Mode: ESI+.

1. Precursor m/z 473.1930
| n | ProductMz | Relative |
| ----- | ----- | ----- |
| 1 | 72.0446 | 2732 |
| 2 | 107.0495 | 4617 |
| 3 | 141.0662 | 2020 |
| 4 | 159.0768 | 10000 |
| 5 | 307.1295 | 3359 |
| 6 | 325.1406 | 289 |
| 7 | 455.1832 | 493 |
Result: Ion formula probably C24H29N2O8+. It comes off at 2.6 min. Energy setting: 40.
Fragment ions: 72.0446: C3H6NO+; 107.0495: C7H7O+; 141.0662: C6H9N2O2+; 159.0768: C6H11N2O3+; 307.1295: C15H19N2O5+; 455.1832: C24H27N2O7+ loss of H2O

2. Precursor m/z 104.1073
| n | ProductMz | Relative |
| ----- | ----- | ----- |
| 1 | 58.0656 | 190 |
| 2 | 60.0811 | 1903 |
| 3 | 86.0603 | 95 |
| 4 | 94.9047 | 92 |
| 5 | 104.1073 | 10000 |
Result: The ion is C5H14NO+. Class: Organonitrogen compounds. Possibly formed in the source. It comes off at 2.6 min. Energy setting: 40.
Fragment ions: 58.0656: C3H8N+ loss of C2H6O; 60.0811: C3H10N+ loss of C2H4O; 104.1073: precursor

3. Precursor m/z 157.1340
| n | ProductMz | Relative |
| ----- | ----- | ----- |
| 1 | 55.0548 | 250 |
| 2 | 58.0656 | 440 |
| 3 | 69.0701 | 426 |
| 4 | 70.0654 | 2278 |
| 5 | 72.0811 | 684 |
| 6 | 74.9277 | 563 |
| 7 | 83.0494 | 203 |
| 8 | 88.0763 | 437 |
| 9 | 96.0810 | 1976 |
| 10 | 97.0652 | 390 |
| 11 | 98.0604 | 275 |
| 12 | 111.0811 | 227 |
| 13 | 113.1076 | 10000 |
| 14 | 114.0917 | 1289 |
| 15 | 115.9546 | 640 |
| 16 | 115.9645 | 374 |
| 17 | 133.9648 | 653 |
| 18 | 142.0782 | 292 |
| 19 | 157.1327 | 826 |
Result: The ion is C8H17N2O+. It comes off at 2.6 min. Energy setting: 40.
Fragment ions: 58.0656: C3H8N+ loss of C5H9NO; 69.0701: C5H9+ loss of C3H8N2O; 70.0654: C4H8N+ loss of C4H9NO; 72.0811: C4H10N+ loss of C4H7NO; 88.0763: C4H10NO+ loss of C4H7N; 96.0810: C6H10N+ loss of C2H7NO; 113.1076: C6H13N2+ loss of C2H4O; 114.0917: C6H12NO+ loss of C2H5N; 157.1327: precursor

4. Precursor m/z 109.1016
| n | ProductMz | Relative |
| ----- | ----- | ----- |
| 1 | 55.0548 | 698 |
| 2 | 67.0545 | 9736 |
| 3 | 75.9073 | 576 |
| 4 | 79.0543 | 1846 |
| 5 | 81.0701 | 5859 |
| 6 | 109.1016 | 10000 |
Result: The ion is C8H13+. It comes off at 2.6 min. Energy setting: 40.
Fragment ions: 55.0548: C4H7+ loss of C4H6; 67.0545: C5H7+ loss of C3H6; 79.0543: C6H7+ loss of C2H6; 81.0701: C6H9+ loss of C2H4; 109.1016: precursor

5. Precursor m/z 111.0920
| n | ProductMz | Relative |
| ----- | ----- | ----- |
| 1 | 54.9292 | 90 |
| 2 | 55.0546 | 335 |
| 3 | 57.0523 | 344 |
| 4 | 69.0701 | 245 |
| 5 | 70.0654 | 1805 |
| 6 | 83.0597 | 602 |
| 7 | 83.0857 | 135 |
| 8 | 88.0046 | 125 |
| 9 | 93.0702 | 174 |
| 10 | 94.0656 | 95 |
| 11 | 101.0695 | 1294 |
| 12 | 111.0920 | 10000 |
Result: The ion is C6H11N2+. It comes off at 2.6 min. Energy setting: 40.
Fragment ions: 55.0546: C4H7+ loss of C2H4N2; 69.0701: C5H9+ loss of CH2N2; 70.0654: C4H8N+ loss of C2H3N; 83.0597: C4H7N2+ loss of C2H4; 94.0656: C6H8N+ loss of NH3; 111.0920: precursor

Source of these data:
Mass spectrometer: Thermo Q Exactive HF-X Orbitrap
Run type: pooled QC
Method: positive ion data-dependent MS/MS
Run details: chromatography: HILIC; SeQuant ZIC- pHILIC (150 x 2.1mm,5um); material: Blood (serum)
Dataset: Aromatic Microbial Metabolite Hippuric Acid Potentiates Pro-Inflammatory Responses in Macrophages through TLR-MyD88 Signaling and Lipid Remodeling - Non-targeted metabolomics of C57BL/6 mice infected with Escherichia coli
